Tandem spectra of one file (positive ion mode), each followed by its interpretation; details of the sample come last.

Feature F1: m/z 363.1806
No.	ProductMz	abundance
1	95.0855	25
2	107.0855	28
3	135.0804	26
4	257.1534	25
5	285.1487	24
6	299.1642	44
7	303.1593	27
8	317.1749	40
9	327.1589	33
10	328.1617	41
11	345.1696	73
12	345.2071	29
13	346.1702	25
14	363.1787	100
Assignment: Ion C20H27O6+, likely [M+H]+ of C20H26O6; structure open. Estimated probability 0.92. Elutes at 438 s.
Assigned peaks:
  m/z 363.1787 precursor
  m/z 345.1696 C20H25O5+ loss of H2O
  m/z 327.1589 C20H23O4+ loss of 2 H2O
  m/z 317.1749 C19H25O4+ loss of CH2O2
  m/z 303.1593 C18H23O4+ loss of C2H4O2
  m/z 299.1642 C19H23O3+ loss of CH2O2 + H2O
  m/z 285.1487 C18H21O3+ loss of C2H6O3
  m/z 257.1534 C17H21O2+ loss of C3H6O4
  m/z 135.0804 C9H11O+
  m/z 107.0855 C8H11+
  m/z 95.0855 C7H11+

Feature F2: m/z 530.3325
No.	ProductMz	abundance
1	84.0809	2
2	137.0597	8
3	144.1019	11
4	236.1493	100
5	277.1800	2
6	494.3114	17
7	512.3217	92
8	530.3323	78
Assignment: Tentative composition C27H48NO9+. Estimated probability 0.69. Elutes at 435 s.
Assigned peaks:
  m/z 530.3323 precursor
  m/z 512.3217 C27H46NO8+ loss of H2O
  m/z 494.3114 C27H44NO7+ loss of 2 H2O
  m/z 236.1493 C10H22NO5+
  m/z 144.1019 C7H14NO2+
  m/z 137.0597 C8H9O2+

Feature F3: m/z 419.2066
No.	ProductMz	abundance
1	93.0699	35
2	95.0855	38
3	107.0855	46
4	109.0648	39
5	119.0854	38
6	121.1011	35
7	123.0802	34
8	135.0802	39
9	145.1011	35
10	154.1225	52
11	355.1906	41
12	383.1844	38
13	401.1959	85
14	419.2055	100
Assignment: The ion is C23H31O7+. Estimated probability 1.00. Elutes at 440 s.
Assigned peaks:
  m/z 419.2055 precursor
  m/z 401.1959 C23H29O6+ loss of H2O
  m/z 383.1844 C23H27O5+ loss of 2 H2O
  m/z 355.1906 C22H27O4+ loss of CH2O2 + H2O
  m/z 145.1011 C11H13+
  m/z 135.0802 C9H11O+
  m/z 119.0854 C9H11+
  m/z 109.0648 C7H9O+
  m/z 107.0855 C8H11+
  m/z 95.0855 C7H11+
  m/z 93.0699 C7H9+

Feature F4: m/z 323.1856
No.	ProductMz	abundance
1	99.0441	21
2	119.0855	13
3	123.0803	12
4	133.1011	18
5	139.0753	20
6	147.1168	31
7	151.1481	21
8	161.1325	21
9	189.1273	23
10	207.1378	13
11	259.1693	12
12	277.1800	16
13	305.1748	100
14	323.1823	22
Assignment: The ion is C18H27O5+. Estimated probability 1.00. Elutes at 434 s.
Assigned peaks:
  m/z 323.1823 precursor
  m/z 305.1748 C18H25O4+ loss of H2O
  m/z 277.1800 C17H25O3+ loss of CH2O2
  m/z 259.1693 C17H23O2+ loss of CH2O2 + H2O
  m/z 207.1378 C13H19O2+ loss of C5H8O3
  m/z 189.1273 C13H17O+ loss of C5H10O4
  m/z 161.1325 C12H17+ loss of C6H10O5
  m/z 151.1481 C11H19+ loss of C7H8O5
  m/z 147.1168 C11H15+ loss of C7H12O5
  m/z 139.0753 C8H11O2+ loss of C10H16O3
  m/z 119.0855 C9H11+
  m/z 99.0441 C5H7O2+

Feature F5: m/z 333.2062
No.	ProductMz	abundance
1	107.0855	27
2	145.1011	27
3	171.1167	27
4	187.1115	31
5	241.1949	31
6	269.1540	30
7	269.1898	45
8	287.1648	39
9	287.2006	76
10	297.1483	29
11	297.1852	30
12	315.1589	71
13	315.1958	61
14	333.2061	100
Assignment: The ion is C20H29O4+. Estimated probability 1.00. Elutes at 439 s.
Assigned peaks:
  m/z 333.2061 precursor
  m/z 315.1958 C20H27O3+ loss of H2O
  m/z 297.1852 C20H25O2+ loss of 2 H2O
  m/z 287.2006 C19H27O2+ loss of CH2O2
  m/z 287.1648 C18H23O3+ loss of C2H6O
  m/z 269.1898 C19H25O+ loss of CH2O2 + H2O
  m/z 269.1540 C18H21O2+ loss of C2H8O2
  m/z 241.1949 C18H25+ loss of C2H4O4
  m/z 187.1115 C13H15O+ loss of C7H14O3
  m/z 171.1167 C13H15+ loss of C7H14O4
  m/z 145.1011 C11H13+ loss of C9H16O4
  m/z 107.0855 C8H11+

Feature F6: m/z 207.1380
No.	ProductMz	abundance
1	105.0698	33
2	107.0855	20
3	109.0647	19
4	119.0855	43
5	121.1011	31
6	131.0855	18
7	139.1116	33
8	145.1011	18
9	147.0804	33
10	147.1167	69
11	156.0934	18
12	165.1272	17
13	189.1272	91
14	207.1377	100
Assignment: The ion is C13H19O2+. Possibly formed in the source. Estimated probability 1.00. Elutes at 436 s.
Assigned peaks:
  m/z 207.1377 precursor
  m/z 189.1272 C13H17O+ loss of H2O
  m/z 165.1272 C11H17O+ loss of C2H2O
  m/z 156.0934 C12H12+•
  m/z 147.1167 C11H15+ loss of C2H4O2
  m/z 147.0804 C10H11O+ loss of C3H8O
  m/z 145.1011 C11H13+ loss of C2H6O2
  m/z 139.1116 C9H15O+ loss of C4H4O
  m/z 131.0855 C10H11+ loss of C3H8O2
  m/z 119.0855 C9H11+ loss of C4H8O2
  m/z 109.0647 C7H9O+ loss of C6H10O
  m/z 107.0855 C8H11+ loss of C5H8O2
  m/z 105.0698 C8H9+ loss of C5H10O2

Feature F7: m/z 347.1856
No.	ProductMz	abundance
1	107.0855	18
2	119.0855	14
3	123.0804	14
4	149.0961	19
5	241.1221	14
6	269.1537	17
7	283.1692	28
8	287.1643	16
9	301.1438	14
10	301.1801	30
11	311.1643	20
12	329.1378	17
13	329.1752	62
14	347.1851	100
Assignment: The ion is C20H27O5+. Estimated probability 1.00. Elutes at 441 s.
Assigned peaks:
  m/z 347.1851 precursor
  m/z 329.1752 C20H25O4+ loss of H2O
  m/z 311.1643 C20H23O3+ loss of 2 H2O
  m/z 301.1801 C19H25O3+ loss of CH2O2
  m/z 301.1438 C18H21O4+ loss of C2H6O
  m/z 287.1643 C18H23O3+ loss of C2H4O2
  m/z 283.1692 C19H23O2+ loss of CH2O2 + H2O
  m/z 269.1537 C18H21O2+ loss of C2H6O3
  m/z 241.1221 C16H17O2+ loss of C4H10O3
  m/z 149.0961 C10H13O+ loss of C10H14O4
  m/z 119.0855 C9H11+
  m/z 107.0855 C8H11+

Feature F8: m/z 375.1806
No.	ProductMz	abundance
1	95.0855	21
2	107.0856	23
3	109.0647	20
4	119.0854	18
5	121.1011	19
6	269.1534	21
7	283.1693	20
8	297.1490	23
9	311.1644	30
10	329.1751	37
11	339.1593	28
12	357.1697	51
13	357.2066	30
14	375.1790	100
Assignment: The ion is C21H27O6+. Estimated probability 1.00. Elutes at 438 s.
Assigned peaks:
  m/z 375.1790 precursor
  m/z 357.1697 C21H25O5+ loss of H2O
  m/z 339.1593 C21H23O4+ loss of 2 H2O
  m/z 329.1751 C20H25O4+ loss of CH2O2
  m/z 311.1644 C20H23O3+ loss of CH2O2 + H2O
  m/z 297.1490 C19H21O3+ loss of C2H6O3
  m/z 283.1693 C19H23O2+ loss of C2H4O4
  m/z 269.1534 C18H21O2+ loss of C3H6O4
  m/z 119.0854 C9H11+
  m/z 109.0647 C7H9O+
  m/z 107.0856 C8H11+
  m/z 95.0855 C7H11+

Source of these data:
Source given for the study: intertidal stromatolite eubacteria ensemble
Mass spectrometer: Q Exactive
Setting: stromatolite barrage pool
Material: pool water (dissolved organic matter)
Method: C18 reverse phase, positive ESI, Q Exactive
Site: S5
Project: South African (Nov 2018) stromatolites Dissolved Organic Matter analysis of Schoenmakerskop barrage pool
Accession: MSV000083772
